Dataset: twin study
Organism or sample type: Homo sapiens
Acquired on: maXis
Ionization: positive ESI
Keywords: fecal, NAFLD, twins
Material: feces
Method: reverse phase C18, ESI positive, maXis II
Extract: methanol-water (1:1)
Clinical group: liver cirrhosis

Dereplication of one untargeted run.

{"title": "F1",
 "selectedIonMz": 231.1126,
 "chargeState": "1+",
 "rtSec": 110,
 "peaks": [[158.095,1000,"C11H12N+ loss of C2H3NO2"],[214.085,610,"C13H12NO2+ loss of NH3"],[168.081,302],[143.073,263,"C10H9N+•"],[231.113,260,"C13H15N2O2+ precursor"],[188.071,232],[130.065,229,"C9H8N+ indolylmethyl (quinolinium)"],[156.081,182,"C11H10N+ loss of C2H5NO2"],[144.078,168],[159.096,107],[157.090,88],[154.062,68],[169.089,68],[141.070,46,"C11H9+ loss of C2H6N2O2"]]}
Interpretation: Neutral formula C13H14N2O2 ([M+H]+); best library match Tetrahydroharman-3-carboxylic acid, SMILES CC1NC(C(=O)O)Cc2c1[nH]c1ccccc21.

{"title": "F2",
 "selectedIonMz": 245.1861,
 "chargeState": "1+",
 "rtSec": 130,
 "peaks": [[86.096,1000,"C5H12N+ loss of C7H13NO3"],[245.184,217,"C12H25N2O3+ precursor"],[96.045,178,"C5H6NO+ loss of C7H19NO2"],[132.102,132,"C6H14NO2+ loss of C6H11NO"],[87.097,124],[107.047,118],[103.053,90,"C8H7+ loss of C4H18N2O3"],[227.176,85],[132.080,78,"C9H10N+ loss of C3H15NO3"],[199.176,78],[95.061,63,"C5H7N2+ loss of C7H18O3"],[79.052,52],[178.067,52],[149.059,49]]}
Interpretation: Likely formula C12H24N2O3 ([M+H]+, ion C12H25N2O3+).
Structure candidates for C12H24N2O3 [M+H]+, most likely first: Leucylleucine, CC(C)CC(N)C(=O)NC(CC(C)C)C(=O)O 22%; H-Leu-Ile-OH, CCC(C)C(NC(=O)C(N)CC(C)C)C(=O)O 8%; none of these 70%

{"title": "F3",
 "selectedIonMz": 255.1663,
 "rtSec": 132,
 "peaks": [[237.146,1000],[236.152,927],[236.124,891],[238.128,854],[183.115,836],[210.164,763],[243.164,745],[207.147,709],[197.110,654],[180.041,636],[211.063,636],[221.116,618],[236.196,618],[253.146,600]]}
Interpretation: No annotation.

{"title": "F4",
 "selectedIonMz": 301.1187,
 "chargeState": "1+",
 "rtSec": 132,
 "peaks": [[200.071,1000,"C12H10NO2+ loss of C4H7NO2"],[301.118,902,"C16H17N2O4+ precursor"],[259.107,800,"C14H15N2O3+ loss of C2H2O"],[217.097,513,"C12H13N2O2+ loss of C4H4O2"],[172.073,319],[182.061,280],[199.082,278,"C9H13NO4+•"],[154.064,228,"C11H8N+ loss of C5H9NO4"],[283.106,213],[241.100,211],[155.050,174],[285.133,161],[183.066,159],[242.084,152]]}
Interpretation: Likely formula C16H16N2O4 ([M+H]+, ion C16H17N2O4+).
Structure candidates for C16H16N2O4 [M+H]+, most likely first: CC(=O)Nc1ccc(O)c(-c2cc(NC(C)=O)ccc2O)c1 50%; CC(=O)Nc1cc(-c2ccc(O)c(NC(C)=O)c2)ccc1O 10%; CC(=O)c1ccc(O)c(-c2cc(C(C)=O)c(N)c(N)c2O)c1 4%; none of these 36%

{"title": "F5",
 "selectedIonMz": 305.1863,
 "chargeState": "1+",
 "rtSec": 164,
 "peaks": [[180.102,1000,"C10H14NO2+ loss of C7H11NO"],[305.187,866,"C17H25N2O3+ precursor"],[166.086,333,"C9H12NO2+ loss of C8H13NO"],[245.165,215,"C15H21N2O+ loss of C2H4O2"],[181.105,124],[168.102,102,"C9H14NO2+ loss of C8H11NO"],[138.090,86,"C8H12NO+ loss of C9H13NO2"],[167.091,41],[121.087,37],[246.167,36],[120.080,34],[124.075,34],[108.080,29],[287.177,26]]}
Interpretation: The ion is C17H25N2O3+.

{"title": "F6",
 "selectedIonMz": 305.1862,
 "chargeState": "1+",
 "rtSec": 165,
 "peaks": [[180.102,1000,"C10H14NO2+ loss of C7H11NO"],[305.186,901,"C17H25N2O3+ precursor"],[166.086,311,"C9H12NO2+ loss of C8H13NO"],[245.164,219,"C15H21N2O+ loss of C2H4O2"],[181.105,120],[138.091,96,"C8H12NO+ loss of C9H13NO2"],[168.102,96,"C9H14NO2+ loss of C8H11NO"],[124.075,66,"C7H10NO+ loss of C10H15NO2"],[167.090,51],[246.167,40],[95.085,40,"C7H11+"],[108.080,40,"C7H10N+ loss of C10H15NO3"],[287.176,32],[120.080,28]]}
Interpretation: The ion is C17H25N2O3+.

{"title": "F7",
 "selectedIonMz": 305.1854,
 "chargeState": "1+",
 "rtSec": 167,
 "peaks": [[180.101,1000,"C10H14NO2+ loss of C7H11NO"],[305.186,288,"C17H25N2O3+ precursor"],[166.086,238,"C9H12NO2+ loss of C8H13NO"],[289.153,229,"C16H21N2O3+ loss of CH4"],[245.165,164,"C15H21N2O+ loss of C2H4O2"],[168.101,145,"C9H14NO2+ loss of C8H11NO"],[181.103,118],[138.091,90,"C8H12NO+ loss of C9H13NO2"],[108.080,62,"C7H10N+ loss of C10H15NO3"],[290.151,58],[126.090,57],[150.050,54],[124.074,42],[169.108,37]]}
Interpretation: The ion is C17H25N2O3+.

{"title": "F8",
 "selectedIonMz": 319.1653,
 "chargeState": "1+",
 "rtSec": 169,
 "peaks": [[168.101,1000,"C9H14NO2+ loss of C8H9NO2"],[136.075,622,"C8H10NO+ loss of C9H13NO3"],[150.091,543,"C9H12NO+ loss of C8H11NO3"],[303.173,480],[178.086,448,"C10H12NO2+ loss of C7H11NO2"],[108.080,386,"C7H10N+"],[126.092,366,"C7H12NO+ loss of C10H11NO3"],[148.075,317,"C9H10NO+ loss of C8H13NO3"],[196.097,313,"C10H14NO3+ loss of C7H9NO"],[275.174,285,"C16H23N2O2+ loss of CO2"],[194.079,233],[166.088,176],[293.188,165],[83.085,143,"C6H11+"]]}
Interpretation: Ion formula probably C17H23N2O4+.

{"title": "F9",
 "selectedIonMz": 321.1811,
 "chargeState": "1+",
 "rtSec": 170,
 "peaks": [[168.102,1000,"C9H14NO2+ loss of C8H11NO2"],[303.170,869,"C17H23N2O3+ loss of H2O"],[321.181,702,"C17H25N2O4+ precursor"],[196.097,545,"C10H14NO3+ loss of C7H11NO"],[275.176,450,"C16H23N2O2+ loss of CH2O2"],[178.086,447,"C10H12NO2+ loss of C7H13NO2"],[293.185,378,"C16H25N2O3+ loss of CO"],[150.090,248,"C9H12NO+ loss of C8H13NO3"],[108.081,197,"C7H10N+"],[126.091,176,"C7H12NO+ loss of C10H13NO3"],[304.173,143],[136.076,128,"C8H10NO+ loss of C9H15NO3"],[169.105,103],[294.188,76]]}
Interpretation: Likely formula C17H24N2O4 ([M+H]+, ion C17H25N2O4+).

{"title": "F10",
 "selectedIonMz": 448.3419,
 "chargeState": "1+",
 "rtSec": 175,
 "peaks": [[430.331,1000,"C27H44NO3+ loss of H2O"],[431.335,221],[128.070,212,"C6H10NO2+"],[161.132,69,"C12H17+"],[100.074,36],[273.220,28],[432.338,22],[255.211,21]]}
Interpretation: The ion is C27H46NO4+.

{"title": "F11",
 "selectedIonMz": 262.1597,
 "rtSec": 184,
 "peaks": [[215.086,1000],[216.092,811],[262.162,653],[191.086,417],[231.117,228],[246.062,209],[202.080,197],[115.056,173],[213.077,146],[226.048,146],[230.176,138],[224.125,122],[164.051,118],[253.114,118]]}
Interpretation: No confident match or formula.

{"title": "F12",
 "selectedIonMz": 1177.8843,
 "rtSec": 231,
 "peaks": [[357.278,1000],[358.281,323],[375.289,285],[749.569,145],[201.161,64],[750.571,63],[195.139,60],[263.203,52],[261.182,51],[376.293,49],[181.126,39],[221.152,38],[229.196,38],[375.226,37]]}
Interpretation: Unassigned.

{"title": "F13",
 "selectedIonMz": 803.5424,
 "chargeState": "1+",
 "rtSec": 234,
 "peaks": [[413.266,1000],[414.269,228],[605.395,106],[605.897,81],[447.243,51],[401.251,49,"C21H37O7+"],[392.247,39],[606.400,33],[431.277,31],[415.273,29],[429.232,28],[391.283,25],[392.288,25],[355.264,25]]}
Interpretation: The ion is C48H76NaO8+. Class: Steroids and steroid derivatives.

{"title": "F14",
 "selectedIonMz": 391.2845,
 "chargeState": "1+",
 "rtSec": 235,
 "peaks": [[355.263,1000,"C24H35O2+ loss of 2 H2O"],[309.258,796],[373.274,628,"C24H37O3+ loss of H2O"],[337.253,261,"C24H33O+ loss of 3 H2O"],[356.267,225],[310.261,157],[374.277,145],[145.100,122,"C11H13+"],[215.179,70,"C16H23+ loss of C8H16O4"],[338.257,61],[391.284,60,"C24H39O4+ precursor"],[199.148,52,"C15H19+ loss of C9H20O4"],[327.270,49],[245.153,46,"C16H21O2+ loss of C8H18O2"]]}
Interpretation: [M+H]+ of 12-Ketolithocholic acid (C24H38O4); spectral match. C1C(=O)C2(C)C(C(C)CCC(=O)O)CCC2C2CCC3CC(O)CCC3(C)C12

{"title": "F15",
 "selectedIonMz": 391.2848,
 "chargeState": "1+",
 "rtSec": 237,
 "peaks": [[355.263,1000,"C24H35O2+ loss of 2 H2O"],[309.257,608,"C23H33+ loss of CH6O4"],[373.274,558,"C24H37O3+ loss of H2O"],[337.253,250,"C24H33O+ loss of 3 H2O"],[310.262,178],[356.266,174],[145.100,107,"C11H13+"],[374.275,86],[215.178,85,"C16H23+ loss of C8H16O4"],[149.132,64,"C11H17+"],[201.163,64,"C15H21+ loss of C9H18O4"],[391.283,47,"C24H39O4+ precursor"],[325.251,47],[245.155,45]]}
Interpretation: [M+H]+, C24H38O4, CC(CCC(=O)O)C1CCC2C3CCC4CC(O)CCC4(C)C3CC(=O)C12C, 12-Ketolithocholic acid [level 2]

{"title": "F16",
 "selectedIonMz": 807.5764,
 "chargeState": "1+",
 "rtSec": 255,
 "peaks": [[415.282,1000],[413.268,665,"C26H37O4+"],[416.285,209],[414.270,202],[433.294,121,"C26H41O5+"],[357.281,115],[608.422,112],[449.258,70],[608.920,45],[431.250,42],[447.239,38],[358.283,36],[609.427,33],[417.294,31]]}
Interpretation: The ion is C48H80NaO8+.

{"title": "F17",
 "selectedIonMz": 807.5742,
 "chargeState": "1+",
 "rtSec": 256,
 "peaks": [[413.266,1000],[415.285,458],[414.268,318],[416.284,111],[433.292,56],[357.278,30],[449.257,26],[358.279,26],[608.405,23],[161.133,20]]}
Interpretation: The ion is C48H80NaO8+.
Structure candidates for C24H40O4 [2M+Na]+, most likely first: ChenoDeoxyCholic acid, CC(CCC(=O)O)C1CCC2C3C(O)CC4CC(O)CCC4(C)C3CCC12C 12%; Hyodeoxycholic acid, CC(CCC(=O)O)C1CCC2C3CC(O)C4CC(O)CCC4(C)C3CCC12C 9%; CC(CCC(=O)O)C1CCC2C3CCC4CC(O)CCC4(C)C3C(O)CC12C 7%; Isodeoxycholic acid, CC(CCC(=O)O)C1CCC2C3C(O)CC4CCCCC4(C)C3CC(O)C12C 3%; none of these 69%

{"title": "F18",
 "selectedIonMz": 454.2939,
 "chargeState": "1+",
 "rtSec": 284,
 "peaks": [[313.275,1000],[314.280,144],[454.294,138,"C21H45NO7P+ precursor"],[436.284,71],[216.065,70],[155.011,61],[282.279,60,"C18H36NO+ loss of C3H9O6P"],[393.242,48],[315.281,35],[283.287,26],[198.054,22],[229.047,20]]}
Interpretation: LPE 16:0, C21H44NO7P, [M+H]+ (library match).

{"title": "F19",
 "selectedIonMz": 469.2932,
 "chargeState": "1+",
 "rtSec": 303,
 "peaks": [[155.010,1000,"C3H8O5P+"],[98.983,440,"H4O4P+"],[229.049,345],[173.021,226,"C3H10O6P+"],[97.100,129,"C7H13+"],[297.281,60],[111.116,49,"C8H15+"],[75.045,45],[395.250,44],[83.084,38],[469.294,35,"C22H46O8P+ precursor"],[396.259,27],[125.132,26]]}
Interpretation: [M+H]+ of LPG O-16:1, C22H45O8P.

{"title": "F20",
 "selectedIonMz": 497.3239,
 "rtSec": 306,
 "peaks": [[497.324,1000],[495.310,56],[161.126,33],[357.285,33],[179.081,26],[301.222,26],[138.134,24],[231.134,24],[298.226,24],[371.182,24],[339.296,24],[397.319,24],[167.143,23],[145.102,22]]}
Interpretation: Unknown.

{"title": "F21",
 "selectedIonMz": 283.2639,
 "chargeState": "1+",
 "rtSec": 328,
 "peaks": [[265.253,1000,"C18H33O+ loss of H2O"],[247.243,989],[163.148,285],[283.264,264,"C18H35O2+ precursor"],[167.143,246,"C11H19O+ loss of C7H16O"],[181.158,234,"C12H21O+ loss of C6H14O"],[177.164,233],[248.247,229],[85.100,227,"C6H13+ loss of C12H22O2"],[266.257,227],[83.085,202,"C6H11+"],[195.174,198,"C13H23O+ loss of C5H12O"],[149.133,198,"C11H17+ loss of C7H18O2"],[153.127,182,"C10H17O+ loss of C8H18O"]]}
Interpretation: The ion is C18H35O2+.

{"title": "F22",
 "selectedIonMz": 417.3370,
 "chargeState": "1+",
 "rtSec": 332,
 "peaks": [[417.336,1000,"C27H45O3+ precursor"],[137.059,928,"C8H9O2+"],[207.102,330,"C12H15O3+"],[177.091,165,"C11H13O2+"],[399.325,103,"C27H43O2+ loss of H2O"],[163.075,98,"C10H11O2+"],[189.090,73,"C12H13O2+"],[203.107,73,"C13H15O2+"],[179.106,63,"C11H15O2+"],[83.087,42],[217.124,39],[109.064,38,"C7H9O+"],[191.109,34],[208.103,32]]}
Interpretation: The ion is C27H45O3+.

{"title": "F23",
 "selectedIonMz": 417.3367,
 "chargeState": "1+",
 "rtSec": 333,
 "peaks": [[417.337,1000,"C27H45O3+ precursor"],[137.059,608,"C8H9O2+"],[207.102,302,"C12H15O3+"],[177.089,127],[163.074,98,"C10H11O2+"],[191.105,92,"C12H15O2+"],[217.122,88,"C14H17O2+"],[203.106,74,"C13H15O2+"],[399.324,71,"C27H43O2+ loss of H2O"],[189.096,49],[83.083,44],[111.117,42,"C8H15+"],[109.066,41],[109.098,41]]}
Interpretation: The ion is C27H45O3+.

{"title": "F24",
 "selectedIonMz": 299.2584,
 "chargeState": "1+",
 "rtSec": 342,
 "peaks": [[299.258,1000,"C18H35O3+ precursor"],[253.253,439,"C17H33O+ loss of CH2O2"],[141.127,383,"C9H17O+ loss of C9H18O2"],[245.226,264,"C18H29+ loss of 3 H2O"],[263.236,250,"C18H31O+ loss of 2 H2O"],[281.248,232],[97.100,105,"C7H13+"],[83.085,93,"C6H11+"],[81.070,88,"C6H9+"],[254.256,85],[123.117,84,"C9H15+ loss of C9H20O3"],[235.241,82,"C17H31+ loss of CH2O2 + H2O"],[179.142,76],[207.174,66]]}
Interpretation: The ion is C18H35O3+.

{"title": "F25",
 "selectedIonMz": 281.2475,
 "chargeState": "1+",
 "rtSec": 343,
 "peaks": [[141.127,1000,"C9H17O+ loss of C9H16O"],[81.069,522,"C6H9+"],[95.084,407,"C7H11+ loss of C11H22O2"],[123.116,363,"C9H15+ loss of C9H18O2"],[263.236,227,"C18H31O+ loss of H2O"],[177.167,214],[245.227,193],[79.053,180,"C6H7+"],[93.069,166,"C7H9+ loss of C11H24O2"],[209.103,159],[109.098,149],[216.117,139],[83.048,129,"C5H7O+ loss of C13H26O"],[111.088,129]]}
Interpretation: The ion is C18H33O2+.

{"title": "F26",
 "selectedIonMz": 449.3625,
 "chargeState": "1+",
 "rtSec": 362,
 "peaks": [[151.074,1000,"C9H11O2+"],[431.353,928],[205.122,484,"C13H17O2+"],[191.108,354],[165.091,348,"C10H13O2+"],[413.347,229],[177.090,223,"C11H13O2+"],[432.354,197],[231.136,166],[83.086,138,"C6H11+"],[221.120,116],[275.272,93,"C20H35+ loss of C8H14O4"],[178.092,87],[177.056,80]]}
Interpretation: The ion is C28H49O4+.

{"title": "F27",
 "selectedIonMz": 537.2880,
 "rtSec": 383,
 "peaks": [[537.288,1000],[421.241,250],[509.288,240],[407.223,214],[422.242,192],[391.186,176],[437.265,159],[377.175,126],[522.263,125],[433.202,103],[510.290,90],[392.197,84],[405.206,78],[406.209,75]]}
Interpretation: Unknown.

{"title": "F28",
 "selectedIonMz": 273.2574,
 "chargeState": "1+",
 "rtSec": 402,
 "peaks": [[273.258,1000,"C20H33+ precursor"],[149.133,413,"C11H17+ loss of C9H16"],[121.100,263,"C9H13+ loss of C11H20"],[161.132,243,"C12H17+ loss of C8H16"],[189.159,243],[95.086,223,"C7H11+ loss of C13H22"],[217.194,199,"C16H25+ loss of C4H8"],[81.069,194,"C6H9+ loss of C14H24"],[109.102,172,"C8H13+ loss of C12H20"],[123.117,150,"C9H15+ loss of C11H18"],[135.115,141],[203.183,130],[191.178,118,"C14H23+ loss of C6H10"],[93.069,114,"C7H9+ loss of C13H24"]]}
Interpretation: The ion is C20H33+.

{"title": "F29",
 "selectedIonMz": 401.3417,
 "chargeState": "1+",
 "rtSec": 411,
 "peaks": [[137.059,1000,"C8H9O2+"],[177.090,355,"C11H13O2+"],[191.107,152],[163.075,139,"C10H11O2+"],[138.062,77],[401.340,58,"C27H45O2+ precursor"],[151.075,54,"C9H11O2+"],[165.090,34],[111.116,33],[109.065,30],[205.123,29],[193.122,29],[178.095,27],[125.132,27]]}
Interpretation: The ion is C27H45O2+. Class: Prenol lipids.
Structure candidates for C27H44O2 [M+H]+, most likely first: CC(=CCCC1(C)CCc2cc(O)cc(C)c2O1)CCCC(C)CCCC(C)C 30%; none of these 70%

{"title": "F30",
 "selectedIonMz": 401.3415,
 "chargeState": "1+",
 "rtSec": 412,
 "peaks": [[137.059,1000,"C8H9O2+"],[177.091,324,"C11H13O2+"],[191.108,97],[163.075,77,"C10H11O2+"],[151.075,65,"C9H11O2+"],[111.116,62,"C8H15+"],[401.340,61,"C27H45O2+ precursor"],[138.060,48],[97.100,38],[85.099,34],[178.094,32],[275.199,30],[109.065,29],[125.132,27]]}
Interpretation: The ion is C27H45O2+. Class: Prenol lipids.
Structure candidates for C27H44O2 [M+H]+, most likely first: CC(=CCCC1(C)CCc2cc(O)cc(C)c2O1)CCCC(C)CCCC(C)C 30%; none of these 70%

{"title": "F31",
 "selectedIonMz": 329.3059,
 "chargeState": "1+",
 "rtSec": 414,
 "peaks": [[247.242,1000,"C18H31+ loss of C2H10O3"],[265.253,803,"C18H33O+ loss of C2H8O2"],[311.295,522],[83.085,395,"C6H11+"],[135.116,357,"C10H15+ loss of C10H26O3"],[149.133,294,"C11H17+ loss of C9H24O3"],[266.256,289],[121.101,284,"C9H13+"],[95.085,248,"C7H11+"],[248.246,227],[97.100,221,"C7H13+"],[111.117,211,"C8H15+"],[81.069,209,"C6H9+"],[109.102,189,"C8H13+"]]}
Interpretation: Likely formula C20H40O3 ([M+H]+, ion C20H41O3+).
Structure candidates for C20H40O3 [M+H]+, most likely first: ethyl 12-hydroxyoctadecanoate, CCCCCCC(O)CCCCCCCCCCC(=O)OCC 9%; ethyl 10-hydroxyoctadecanoate, CCCCCCCCC(O)CCCCCCCCC(=O)OCC 7%; ethyl 9-hydroxyoctadecanoate, CCCCCCCCCC(O)CCCCCCCC(=O)OCC 6%; none of these 78%

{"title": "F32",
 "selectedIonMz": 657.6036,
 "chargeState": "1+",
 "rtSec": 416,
 "peaks": [[311.295,1000,"C20H39O2+"],[312.300,304],[247.241,129,"C18H31+"],[265.256,119],[135.114,84],[121.101,69,"C9H13+"],[83.084,45],[313.301,44],[109.107,40],[93.069,35],[111.115,32],[125.129,32],[97.100,31],[266.256,30]]}
Interpretation: The ion is C40H81O6+.

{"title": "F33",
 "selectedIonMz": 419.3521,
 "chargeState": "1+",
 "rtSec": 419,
 "peaks": [[177.091,1000,"C11H13O2+"],[137.059,756,"C8H9O2+"],[191.107,487,"C12H15O2+"],[163.074,201,"C10H11O2+"],[401.343,158],[178.093,136],[192.110,54],[205.121,54,"C13H17O2+"],[417.335,53],[419.348,47,"C27H47O3+ precursor"],[273.219,42],[109.065,35],[138.062,26],[164.081,23]]}
Interpretation: Likely formula C27H46O3 ([M+H]+, ion C27H47O3+).
Structure candidates for C27H46O3 [M+H]+, most likely first: Cc1cc(O)cc2c1OC(C)(CCCC(C)CCCC(C)CCCC(C)CO)CC2 49%; none of these 51%
